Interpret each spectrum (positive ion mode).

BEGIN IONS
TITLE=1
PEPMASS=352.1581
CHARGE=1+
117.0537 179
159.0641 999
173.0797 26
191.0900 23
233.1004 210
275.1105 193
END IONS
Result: Ion formula C14H26NO9+; adduct and structure open. Observed at 5.9 min.
Peak assignments: 117.0537 C5H9O3+; 159.0641 C7H11O4+ loss of C7H15NO5; 233.1004 C10H17O6+ loss of C4H9NO3; 275.1105 C12H19O7+ loss of C2H7NO2

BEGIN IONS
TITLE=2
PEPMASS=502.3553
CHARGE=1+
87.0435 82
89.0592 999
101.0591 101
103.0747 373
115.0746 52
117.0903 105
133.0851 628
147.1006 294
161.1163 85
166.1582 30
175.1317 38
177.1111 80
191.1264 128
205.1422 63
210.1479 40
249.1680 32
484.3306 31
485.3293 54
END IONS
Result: Ion C23H52NO10+, likely [M+NH4]+ of C23H48O10; structure open. Class: Organooxygen compounds. Observed at 5.9 min.
Peak assignments: 87.0435 C4H7O2+; 89.0592 C4H9O2+; 101.0591 C5H9O2+; 103.0747 C5H11O2+; 115.0746 C6H11O2+; 117.0903 C6H13O2+; 133.0851 C6H13O3+; 147.1006 C7H15O3+; 161.1163 C8H17O3+; 177.1111 C8H17O4+; 191.1264 C9H19O4+; 205.1422 C10H21O4+; 485.3293 C23H49O10+ loss of NH3

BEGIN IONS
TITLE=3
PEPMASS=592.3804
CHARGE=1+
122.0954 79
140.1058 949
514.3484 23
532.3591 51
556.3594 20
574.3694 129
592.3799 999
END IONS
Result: Ion formula C33H54NO8+; adduct and structure open. Observed at 5.9 min.
Peak assignments: 122.0954 C8H12N+; 140.1058 C8H14NO+; 532.3591 C31H50NO6+ loss of C2H4O2; 574.3694 C33H52NO7+ loss of H2O; 592.3799 precursor

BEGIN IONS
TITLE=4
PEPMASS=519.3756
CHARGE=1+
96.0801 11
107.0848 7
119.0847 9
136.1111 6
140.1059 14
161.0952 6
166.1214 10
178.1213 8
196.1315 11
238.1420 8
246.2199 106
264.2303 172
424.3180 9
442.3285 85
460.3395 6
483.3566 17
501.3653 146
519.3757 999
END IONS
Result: Ion formula C30H51N2O5+; adduct and structure open. Observed at 5.9 min.
Peak assignments: 96.0801 C6H10N+; 119.0847 C9H11+; 140.1059 C8H14NO+; 166.1214 C10H16NO+; 178.1213 C11H16NO+; 196.1315 C11H18NO2+; 238.1420 C13H20NO3+; 246.2199 C17H28N+; 264.2303 C17H30NO+; 424.3180 C28H42NO2+ loss of C2H9NO3; 442.3285 C28H44NO3+ loss of C2H7NO2; 501.3653 C30H49N2O4+ loss of H2O; 519.3757 precursor

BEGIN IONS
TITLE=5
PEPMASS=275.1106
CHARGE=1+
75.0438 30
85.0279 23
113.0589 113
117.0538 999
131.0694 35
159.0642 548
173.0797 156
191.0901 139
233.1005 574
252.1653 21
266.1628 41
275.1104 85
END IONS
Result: Ion formula C12H19O7+; adduct and structure open. May be an in-source fragment. Observed at 5.9 min.
Peak assignments: 113.0589 C6H9O2+ loss of C6H10O5; 117.0538 C5H9O3+ loss of C7H10O4; 159.0642 C7H11O4+ loss of C5H8O3; 173.0797 C8H13O4+ loss of C4H6O3; 191.0901 C8H15O5+ loss of C4H4O2; 233.1005 C10H17O6+ loss of C2H2O; 275.1104 precursor

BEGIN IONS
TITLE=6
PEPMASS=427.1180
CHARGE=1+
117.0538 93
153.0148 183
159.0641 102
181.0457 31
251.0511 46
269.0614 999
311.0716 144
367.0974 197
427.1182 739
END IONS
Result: Ion C17H24NaO11+, likely [M+Na]+ of C17H24O11; structure open. Observed at 6.0 min.
Peak assignments: 117.0538 C5H9O3+; 153.0148 C5H6NaO4+; 159.0641 C7H11O4+; 251.0511 C10H12NaO6+ loss of C7H12O5; 269.0614 C10H14NaO7+ loss of C7H10O4; 311.0716 C12H16NaO8+ loss of C5H8O3; 367.0974 C15H20NaO9+ loss of C2H4O2; 427.1182 precursor

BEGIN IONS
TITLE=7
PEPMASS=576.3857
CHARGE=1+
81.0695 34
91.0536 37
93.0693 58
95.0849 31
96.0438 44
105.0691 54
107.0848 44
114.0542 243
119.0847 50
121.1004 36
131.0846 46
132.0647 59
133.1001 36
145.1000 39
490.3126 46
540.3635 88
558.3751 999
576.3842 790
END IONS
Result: Ion formula C33H54NO7+; adduct and structure open. Observed at 6.0 min.
Peak assignments: 93.0693 C7H9+; 96.0438 C5H6NO+; 105.0691 C8H9+; 107.0848 C8H11+; 114.0542 C5H8NO2+; 119.0847 C9H11+; 131.0846 C10H11+; 132.0647 C5H10NO3+; 490.3126 C28H44NO6+ loss of C5H10O; 540.3635 C33H50NO5+ loss of 2 H2O; 558.3751 C33H52NO6+ loss of H2O; 576.3842 precursor

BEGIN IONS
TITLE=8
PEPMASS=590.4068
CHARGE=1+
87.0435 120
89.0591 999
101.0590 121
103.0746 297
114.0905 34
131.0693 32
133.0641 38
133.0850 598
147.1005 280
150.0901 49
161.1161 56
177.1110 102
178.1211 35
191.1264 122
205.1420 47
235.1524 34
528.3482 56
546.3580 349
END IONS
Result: Ion C27H60NO12+, likely [M+NH4]+ of C27H56O12; structure open. Observed at 6.1 min.
Peak assignments: 87.0435 C4H7O2+; 89.0591 C4H9O2+; 101.0590 C5H9O2+; 103.0746 C5H11O2+; 133.0850 C6H13O3+; 147.1005 C7H15O3+; 150.0901 C9H12NO+; 161.1161 C8H17O3+; 177.1110 C8H17O4+; 191.1264 C9H19O4+; 205.1420 C10H21O4+

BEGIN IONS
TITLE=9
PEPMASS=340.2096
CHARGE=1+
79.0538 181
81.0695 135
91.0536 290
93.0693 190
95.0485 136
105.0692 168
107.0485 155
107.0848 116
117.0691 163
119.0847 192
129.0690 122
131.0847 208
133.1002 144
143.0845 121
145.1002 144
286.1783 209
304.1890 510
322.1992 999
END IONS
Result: Ion formula C18H30NO5+; adduct and structure open. Observed at 6.1 min.
Peak assignments: 79.0538 C6H7+; 81.0695 C6H9+; 91.0536 C7H7+; 93.0693 C7H9+; 95.0485 C6H7O+; 105.0692 C8H9+; 107.0485 C7H7O+; 107.0848 C8H11+; 117.0691 C9H9+; 119.0847 C9H11+; 129.0690 C10H9+; 131.0847 C10H11+; 133.1002 C10H13+; 143.0845 C11H11+ loss of C7H19NO5; 145.1002 C11H13+ loss of C7H17NO5; 286.1783 C18H24NO2+ loss of 3 H2O; 304.1890 C18H26NO3+ loss of 2 H2O; 322.1992 C18H28NO4+ loss of H2O

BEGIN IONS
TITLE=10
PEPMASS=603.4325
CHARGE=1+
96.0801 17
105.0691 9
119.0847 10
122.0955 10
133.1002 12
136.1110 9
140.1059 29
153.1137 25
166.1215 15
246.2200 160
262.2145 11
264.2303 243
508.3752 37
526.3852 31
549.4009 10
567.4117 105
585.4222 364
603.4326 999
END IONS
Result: Ion formula C35H59N2O6+; adduct and structure open. Observed at 6.1 min.
Peak assignments: 96.0801 C6H10N+; 140.1059 C8H14NO+; 166.1215 C10H16NO+; 246.2200 C17H28N+; 264.2303 C17H30NO+; 508.3752 C33H50NO3+ loss of C2H9NO3; 526.3852 C33H52NO4+ loss of C2H7NO2; 567.4117 C35H55N2O4+ loss of 2 H2O; 585.4222 C35H57N2O5+ loss of H2O; 603.4326 precursor

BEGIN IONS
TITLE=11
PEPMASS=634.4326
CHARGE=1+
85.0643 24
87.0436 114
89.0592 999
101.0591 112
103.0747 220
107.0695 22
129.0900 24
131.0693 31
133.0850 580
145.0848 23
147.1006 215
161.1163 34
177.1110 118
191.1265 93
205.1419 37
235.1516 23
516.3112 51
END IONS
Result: Ion C29H64NO13+, likely [M+NH4]+ of C29H60O13; structure open. Class: Organooxygen compounds. Observed at 6.1 min.
Peak assignments: 87.0436 C4H7O2+; 89.0592 C4H9O2+; 101.0591 C5H9O2+; 103.0747 C5H11O2+; 133.0850 C6H13O3+; 147.1006 C7H15O3+; 177.1110 C8H17O4+; 191.1265 C9H19O4+

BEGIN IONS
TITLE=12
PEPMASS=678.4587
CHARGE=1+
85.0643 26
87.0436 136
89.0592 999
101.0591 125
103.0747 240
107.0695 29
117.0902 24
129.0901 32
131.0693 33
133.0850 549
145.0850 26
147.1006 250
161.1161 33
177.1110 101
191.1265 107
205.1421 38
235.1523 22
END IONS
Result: Ion C31H68NO14+, likely [M+NH4]+ of C31H64O14; structure open. Observed at 6.2 min.
Peak assignments: 87.0436 C4H7O2+; 89.0592 C4H9O2+; 101.0591 C5H9O2+; 103.0747 C5H11O2+; 133.0850 C6H13O3+; 147.1006 C7H15O3+; 177.1110 C8H17O4+; 191.1265 C9H19O4+

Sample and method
Source given for the study: environmental samples
Acquired on: Q Exactive
Preparation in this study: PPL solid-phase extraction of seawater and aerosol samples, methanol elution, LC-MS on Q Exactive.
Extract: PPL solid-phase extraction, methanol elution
Time: bloom 2A
Title: IIN - MART2018 Sea Spray Aerosol
Keywords: Aerosol, DOM, Sea Spray Aerosol, Non-targted metabolomics
